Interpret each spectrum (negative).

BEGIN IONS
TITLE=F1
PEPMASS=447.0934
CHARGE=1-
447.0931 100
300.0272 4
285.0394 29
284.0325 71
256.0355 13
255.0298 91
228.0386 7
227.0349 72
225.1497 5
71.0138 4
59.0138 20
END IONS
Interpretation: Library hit: Kaempferol-3-O-glucoside; C21H20O11; [M-H]-; Oc1cc(O)cc2oc(-c3ccc(O)cc3)c(OC3OC(CO)C(O)C(O)C3O)c(=O)c12. A positional isomer or stereoisomer could give the same spectrum. Collision energy 27.5.
Peak assignments: 227.0349: C13H7O4-; 284.0325: C15H8O6-•; 447.0931: C21H19O11- (precursor)

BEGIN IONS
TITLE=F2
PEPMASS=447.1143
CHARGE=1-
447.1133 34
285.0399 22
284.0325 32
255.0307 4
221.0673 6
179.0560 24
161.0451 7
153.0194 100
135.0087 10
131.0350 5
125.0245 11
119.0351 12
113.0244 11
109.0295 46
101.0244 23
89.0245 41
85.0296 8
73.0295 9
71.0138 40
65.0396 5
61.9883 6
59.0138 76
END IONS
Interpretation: C18H23O13-; most likely C18H24O13 as [M-H]-. No structure assigned. Collision energy 27.5.
Peak assignments: 59.0138: C2H3O2-; 65.0396: C5H5-; 71.0138: C3H3O2-; 73.0295: C3H5O2-; 85.0296: C4H5O2-; 89.0245: C3H5O3-; 101.0244: C4H5O3-; 109.0295: C6H5O2-; 113.0244: C5H5O3-; 119.0351: C4H7O4-; 125.0245: C6H5O3-; 131.0350: C5H7O4-; 153.0194: C7H5O4-; 161.0451: C6H9O5-; 179.0560: C6H11O6-; 221.0673: C8H13O7-; 284.0325: C15H8O6-•; 447.1133: C18H23O13- (precursor)

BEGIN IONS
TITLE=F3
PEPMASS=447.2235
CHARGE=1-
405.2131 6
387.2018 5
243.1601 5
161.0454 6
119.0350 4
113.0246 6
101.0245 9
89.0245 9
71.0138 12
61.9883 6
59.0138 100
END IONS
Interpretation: The ion is C21H35O10-. Likely class: Prenol lipids. Collision energy 27.5.
Peak assignments: 59.0138: C2H3O2-; 71.0138: C3H3O2-; 89.0245: C3H5O3-; 101.0245: C4H5O3-; 113.0246: C5H5O3-; 119.0350: C4H7O4-; 161.0454: C6H9O5-; 243.1601: C13H23O4-; 405.2131: C19H33O9-

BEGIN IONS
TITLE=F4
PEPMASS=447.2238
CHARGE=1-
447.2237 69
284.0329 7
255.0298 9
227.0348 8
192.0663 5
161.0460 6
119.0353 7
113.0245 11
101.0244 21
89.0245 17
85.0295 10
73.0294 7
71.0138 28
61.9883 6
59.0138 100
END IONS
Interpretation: The ion is C21H35O10-. Collision energy 27.5.
Peak assignments: 59.0138: C2H3O2-; 71.0138: C3H3O2-; 73.0294: C3H5O2-; 85.0295: C4H5O2-; 89.0245: C3H5O3-; 101.0244: C4H5O3-; 113.0245: C5H5O3-; 119.0353: C4H7O4-; 161.0460: C6H9O5-; 227.0348: C13H7O4-; 447.2237: C21H35O10- (precursor)

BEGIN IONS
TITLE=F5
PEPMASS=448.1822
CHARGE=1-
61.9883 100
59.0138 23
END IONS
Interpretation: Formula only (level 4): ion C19H30NO11-; adduct uncertain. Collision energy 27.5.
Peak assignments: 59.0138: C2H3O2-

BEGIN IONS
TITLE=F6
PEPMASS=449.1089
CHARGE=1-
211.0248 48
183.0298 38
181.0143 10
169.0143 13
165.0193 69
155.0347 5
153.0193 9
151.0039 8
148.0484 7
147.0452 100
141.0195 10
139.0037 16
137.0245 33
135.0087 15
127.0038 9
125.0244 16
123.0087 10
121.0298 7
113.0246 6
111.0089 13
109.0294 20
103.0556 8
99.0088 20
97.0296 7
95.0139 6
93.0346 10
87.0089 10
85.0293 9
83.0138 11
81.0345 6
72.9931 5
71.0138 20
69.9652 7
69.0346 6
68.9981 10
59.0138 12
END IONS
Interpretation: C21H21O11-; most likely C21H22O11 as [M-H]-. No structure assigned. Collision energy 27.5.
Peak assignments: 59.0138: C2H3O2-; 68.9981: C3HO2-; 69.0346: C4H5O-; 71.0138: C3H3O2-; 72.9931: C2HO3-; 81.0345: C5H5O-; 83.0138: C4H3O2-; 85.0293: C4H5O2-; 87.0089: C3H3O3-; 93.0346: C6H5O-; 95.0139: C5H3O2-; 97.0296: C5H5O2-; 99.0088: C4H3O3-; 103.0556: C8H7-; 109.0294: C6H5O2-; 111.0089: C5H3O3-; 113.0246: C5H5O3-; 121.0298: C7H5O2-; 125.0244: C6H5O3-; 127.0038: C5H3O4-; 137.0245: C7H5O3-; 141.0195: C6H5O4-; 147.0452: C9H7O2-; 153.0193: C7H5O4-; 155.0347: C7H7O4-; 165.0193: C8H5O4-; 169.0143: C7H5O5-; 181.0143: C8H5O5-; 183.0298: C8H7O5-; 211.0248: C9H7O6-

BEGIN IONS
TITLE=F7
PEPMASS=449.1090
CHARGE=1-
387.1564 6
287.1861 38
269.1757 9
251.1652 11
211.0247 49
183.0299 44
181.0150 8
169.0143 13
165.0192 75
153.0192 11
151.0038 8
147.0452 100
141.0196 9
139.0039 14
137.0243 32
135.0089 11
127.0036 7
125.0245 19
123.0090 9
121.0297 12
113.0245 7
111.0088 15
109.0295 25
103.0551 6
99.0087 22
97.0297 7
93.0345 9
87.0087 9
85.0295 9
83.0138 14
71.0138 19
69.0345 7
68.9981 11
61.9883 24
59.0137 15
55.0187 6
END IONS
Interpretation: The ion is C21H21O11-. Collision energy 27.5.
Peak assignments: 55.0187: C3H3O-; 59.0137: C2H3O2-; 68.9981: C3HO2-; 69.0345: C4H5O-; 71.0138: C3H3O2-; 83.0138: C4H3O2-; 85.0295: C4H5O2-; 87.0087: C3H3O3-; 93.0345: C6H5O-; 97.0297: C5H5O2-; 99.0087: C4H3O3-; 103.0551: C8H7-; 109.0295: C6H5O2-; 111.0088: C5H3O3-; 113.0245: C5H5O3-; 121.0297: C7H5O2-; 125.0245: C6H5O3-; 127.0036: C5H3O4-; 137.0243: C7H5O3-; 141.0196: C6H5O4-; 147.0452: C9H7O2-; 153.0192: C7H5O4-; 165.0192: C8H5O4-; 169.0143: C7H5O5-; 181.0150: C8H5O5-; 183.0299: C8H7O5-; 211.0247: C9H7O6-

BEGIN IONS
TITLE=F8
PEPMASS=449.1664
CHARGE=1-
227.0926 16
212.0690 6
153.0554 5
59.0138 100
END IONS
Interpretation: The ion is C19H29O12-. Collision energy 27.5.
Peak assignments: 59.0138: C2H3O2-; 153.0554: C8H9O3-; 227.0926: C11H15O5-

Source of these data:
Source given for the study: Euonymus alatus
Acquired on: Q Exactive
Study: Reference metabolome of Euonymus alatus, several tissues, redundant spectra removed
